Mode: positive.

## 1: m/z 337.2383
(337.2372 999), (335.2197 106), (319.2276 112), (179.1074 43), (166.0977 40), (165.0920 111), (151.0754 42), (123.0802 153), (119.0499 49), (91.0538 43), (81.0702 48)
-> Composition C20H33O4+; not identified further. Confidence 0.99. Eluted at 14.6 min.
Fragment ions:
  337.2372 = C20H33O4+ (precursor)
  319.2276 = C20H31O3+ (H2O lost)
  179.1074 = C11H15O2+
  165.0920 = C10H13O2+
  151.0754 = C9H11O2+
  123.0802 = C8H11O+
  119.0499 = C8H7O+
  91.0538 = C7H7+
  81.0702 = C6H9+

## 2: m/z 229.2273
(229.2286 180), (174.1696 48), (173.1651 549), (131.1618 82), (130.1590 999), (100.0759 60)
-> Likely formula C13H28N2O ([M+H]+, ion C13H29N2O+). Confidence 0.99. Eluted at 15.0 min.
Fragment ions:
  229.2286 = C13H29N2O+ (precursor)
  173.1651 = C9H21N2O+ (C4H8 lost)
  130.1590 = C8H20N+ (C5H9NO lost)
  100.0759 = C5H10NO+

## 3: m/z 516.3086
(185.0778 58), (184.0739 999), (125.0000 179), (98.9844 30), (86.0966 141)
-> Lipid LPC 18:4 (C26H46NO7P, [M+H]+); chains and positions are not fixed. Confidence 0.94. Eluted at 15.3 min.
Fragment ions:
  184.0739 = C5H15NO4P+
  125.0000 = C2H6O4P+
  86.0966 = C5H12N+

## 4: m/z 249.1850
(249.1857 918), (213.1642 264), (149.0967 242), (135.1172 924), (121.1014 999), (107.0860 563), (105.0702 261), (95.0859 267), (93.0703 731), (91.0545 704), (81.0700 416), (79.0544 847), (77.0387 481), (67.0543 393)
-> Composition C16H25O2+; not identified further. Confidence 1.00. Eluted at 15.8 min.
Fragment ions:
  249.1857 = C16H25O2+ (precursor)
  213.1642 = C16H21+ (2 H2O lost)
  149.0967 = C10H13O+
  135.1172 = C10H15+
  121.1014 = C9H13+
  107.0860 = C8H11+
  105.0702 = C8H9+
  95.0859 = C7H11+
  93.0703 = C7H9+
  91.0545 = C7H7+
  81.0700 = C6H9+
  79.0544 = C6H7+
  77.0387 = C6H5+
  67.0543 = C5H7+

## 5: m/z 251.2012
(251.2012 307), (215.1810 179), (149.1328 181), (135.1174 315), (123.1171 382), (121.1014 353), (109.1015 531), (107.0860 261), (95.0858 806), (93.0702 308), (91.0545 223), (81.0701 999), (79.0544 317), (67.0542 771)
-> Composition C16H27O2+; not identified further. Class: Fatty Acyls. Confidence 1.00. Eluted at 16.6 min.
Fragment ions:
  251.2012 = C16H27O2+ (precursor)
  149.1328 = C11H17+
  135.1174 = C10H15+
  123.1171 = C9H15+
  121.1014 = C9H13+
  109.1015 = C8H13+
  107.0860 = C8H11+
  95.0858 = C7H11+
  93.0702 = C7H9+
  91.0545 = C7H7+
  81.0701 = C6H9+
  79.0544 = C6H7+
  67.0542 = C5H7+

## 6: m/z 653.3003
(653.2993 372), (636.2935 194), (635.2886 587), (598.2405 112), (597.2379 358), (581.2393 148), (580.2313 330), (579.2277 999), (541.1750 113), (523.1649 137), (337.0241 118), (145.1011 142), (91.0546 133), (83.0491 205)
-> Formula C34H41FN4O8 ([M+H]+), rings plus double bonds: 16. No structure assigned. Eluted at 17.0 min.
Fragment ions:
  653.2993 = C34H42FN4O8+ (precursor)
  635.2886 = C34H40FN4O7+ (H2O lost)
  597.2379 = C30H34FN4O8+ (C4H8 lost)
  581.2393 = C30H34FN4O7+ (C4H8O lost)
  579.2277 = C30H32FN4O7+ (C4H10O lost)
  541.1750 = C26H26FN4O8+
  145.1011 = C11H13+
  83.0491 = C5H7O+

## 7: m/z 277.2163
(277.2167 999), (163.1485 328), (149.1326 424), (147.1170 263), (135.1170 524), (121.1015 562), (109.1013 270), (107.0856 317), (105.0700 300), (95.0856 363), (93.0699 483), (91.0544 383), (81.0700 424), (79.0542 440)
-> Composition C18H29O2+; not identified further. Confidence 1.00. Eluted at 17.1 min.
Fragment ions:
  277.2167 = C18H29O2+ (precursor)
  163.1485 = C12H19+
  149.1326 = C11H17+
  147.1170 = C11H15+
  135.1170 = C10H15+
  121.1015 = C9H13+
  109.1013 = C8H13+
  107.0856 = C8H11+
  105.0700 = C8H9+
  95.0856 = C7H11+
  93.0699 = C7H9+
  91.0544 = C7H7+
  81.0700 = C6H9+
  79.0542 = C6H7+

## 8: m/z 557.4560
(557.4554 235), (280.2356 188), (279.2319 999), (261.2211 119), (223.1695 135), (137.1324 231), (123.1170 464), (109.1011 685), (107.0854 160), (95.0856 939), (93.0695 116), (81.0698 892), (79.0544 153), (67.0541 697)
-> Composition C36H61O4+; not identified further. Class: Fatty Acyls. Confidence 1.00. Eluted at 17.8 min.
Fragment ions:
  557.4554 = C36H61O4+ (precursor)
  279.2319 = C18H31O2+
  261.2211 = C18H29O+
  223.1695 = C14H23O2+
  137.1324 = C10H17+
  123.1170 = C9H15+
  109.1011 = C8H13+
  107.0854 = C8H11+
  95.0856 = C7H11+
  93.0695 = C7H9+
  81.0698 = C6H9+
  79.0544 = C6H7+
  67.0541 = C5H7+

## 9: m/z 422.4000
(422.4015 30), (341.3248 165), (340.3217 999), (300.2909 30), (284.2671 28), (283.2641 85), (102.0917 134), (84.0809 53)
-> Composition C27H52NO2+; not identified further. Confidence 0.96. Eluted at 18.2 min.
Fragment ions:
  422.4015 = C27H52NO2+ (precursor)
  340.3217 = C21H42NO2+ (C6H10 lost)
  283.2641 = C18H35O2+
  102.0917 = C5H12NO+
  84.0809 = C5H10N+

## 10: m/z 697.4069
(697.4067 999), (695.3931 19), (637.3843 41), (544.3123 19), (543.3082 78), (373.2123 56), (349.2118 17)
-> Likely formula C42H58O7 ([M+Na]+, ion C42H58NaO7+). Class: Prenol lipids. Confidence 0.93. Eluted at 18.3 min.
Fragment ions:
  697.4067 = C42H58NaO7+ (precursor)
  637.3843 = C40H54NaO5+ (C2H4O2 lost)
  543.3082 = C33H44NaO5+
Structure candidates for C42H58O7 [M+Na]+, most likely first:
  0.14 CC(=O)OC1CC(C)(C)C(=C=CC(=CC=CC(C)=CC=CC=C(C)C=CC=C(C)C(=O)CC23OC2(C)CC(O)CC3(C)C)CO)C(C)(O)C1
  0.04 CC(=O)OC1CC(C)(C)C(=C=CC(C)=CC=CC(C)=CC=CC=C(C)C=CC=C(C)C(=O)C(O)C23OC2(C)CC(O)CC3(C)C)C(C)(O)C1 (in silico)
  0.04 CC(=O)OC1CC(C)(C)C(=C2OC2C(C)=CC=CC(C)=CC=CC=C(C)C=CC=C(C)C(=O)CC23OC2(C)CC(O)CC3(C)C)C(C)(O)C1
  0.03 CC(=O)OCC(C=CC1C(C)(C)CC(O)CC1(C)O)=CC=CC(C)=CC=CC=C(C)C=CC=C(C)C(=O)CC1(O)C(C)=CC(=O)CC1(C)C
  0.75 none of these

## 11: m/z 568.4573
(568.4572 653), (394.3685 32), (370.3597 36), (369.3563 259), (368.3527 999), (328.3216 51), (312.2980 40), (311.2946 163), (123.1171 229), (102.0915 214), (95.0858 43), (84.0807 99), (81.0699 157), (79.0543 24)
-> Likely formula C33H61NO6 ([M+H]+, ion C33H62NO6+). Class: Fatty Acyls. Confidence 0.95. Eluted at 18.7 min.
Fragment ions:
  568.4572 = C33H62NO6+ (precursor)
  368.3527 = C23H46NO2+
  328.3216 = C20H42NO2+
  311.2946 = C20H39O2+
  123.1171 = C9H15+
  102.0915 = C5H12NO+
  95.0858 = C7H11+
  84.0807 = C5H10N+
  81.0699 = C6H9+
Structure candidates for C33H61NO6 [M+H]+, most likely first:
  0.22 CCCCCCCCCCCCCCCCCC(=O)OCCN1C(C)(C)CC(OC(=O)CCC(=O)O)CC1(C)C (in silico)
  0.78 none of these

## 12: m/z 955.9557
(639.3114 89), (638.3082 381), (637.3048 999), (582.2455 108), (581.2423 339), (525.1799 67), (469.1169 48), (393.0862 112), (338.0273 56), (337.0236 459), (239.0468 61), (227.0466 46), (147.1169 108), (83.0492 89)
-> Unknown. Eluted at 18.7 min.

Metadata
Organism: Pseudo-nitzschia multistriata
Instrument: Bruker Daltonics maXis series
Study design: The marine diatom Pseudo-nitzschia multistriata was studied during sexual reproduction. Vegetative monocultures of two opposite mating types were compared with mixed cultures (cross) at three harvest times. Cell extracts were profiled by untargeted LC-MS/MS.
Medium: artificial sea water
Material: cell pellet endo-metabolites
Project: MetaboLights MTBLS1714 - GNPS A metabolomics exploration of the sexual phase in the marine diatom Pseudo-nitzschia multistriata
